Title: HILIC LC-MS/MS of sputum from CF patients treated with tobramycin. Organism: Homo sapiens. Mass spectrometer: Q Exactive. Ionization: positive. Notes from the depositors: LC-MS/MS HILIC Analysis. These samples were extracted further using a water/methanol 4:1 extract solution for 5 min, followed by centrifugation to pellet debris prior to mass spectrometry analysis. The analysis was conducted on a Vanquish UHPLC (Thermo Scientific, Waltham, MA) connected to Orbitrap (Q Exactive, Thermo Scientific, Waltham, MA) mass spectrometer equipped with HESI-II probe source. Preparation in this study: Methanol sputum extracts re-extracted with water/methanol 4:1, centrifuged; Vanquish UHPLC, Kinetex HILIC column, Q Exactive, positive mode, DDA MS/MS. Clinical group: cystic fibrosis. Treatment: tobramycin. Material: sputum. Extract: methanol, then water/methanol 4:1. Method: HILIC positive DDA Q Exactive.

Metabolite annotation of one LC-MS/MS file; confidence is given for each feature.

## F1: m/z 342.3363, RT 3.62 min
97.9935;5% | 178.2201;6% | 201.8713;7% | 283.2625;100% "C18H35O2+" | 284.2648;26% | 342.3366;28% "precursor"
-> Ion formula C21H44NO2+; adduct and structure open. Class: Organonitrogen compounds.

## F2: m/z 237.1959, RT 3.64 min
100.1120;3% "C6H14N+" | 105.0334;2% "C7H5O+" | 124.1119;3% "C8H14N+" | 139.1230;3% "C8H15N2+" | 140.0698;2% | 140.1071;2% "C8H14NO+" | 146.0603;2% | 149.1069;4% "C9H13N2+" | 151.0864;2% "C8H11N2O+" | 152.0942;2% "C8H12N2O+•" | 153.1391;2% "C9H17N2+" | 165.1022;7% "C9H13N2O+" | 167.1543;4% "C10H19N2+" | 202.1603;2% | 205.1705;2% "C13H21N2+" | 210.1967;3% | 219.1568;2% | 220.1338;2% | 220.1698;3% "C14H22NO+" | 237.1961;100% "precursor"
-> Best ion formula, uncertain: C14H25N2O+.

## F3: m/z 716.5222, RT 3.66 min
81.0700;25% "C6H9+" | 83.0856;11% "C6H11+" | 85.1012;7% "C6H13+" | 93.0699;5% "C7H9+" | 95.0855;31% "C7H11+" | 97.1011;8% "C7H13+" | 107.0853;5% "C8H11+" | 109.1011;15% "C8H13+" | 121.1010;5% "C9H13+" | 123.1166;8% "C9H15+" | 575.5031;100% "C37H67O4+" | 576.5068;51%
-> phosphatidylethanolamine; PE 34:2; C39H74NO8P; [M+H]+.
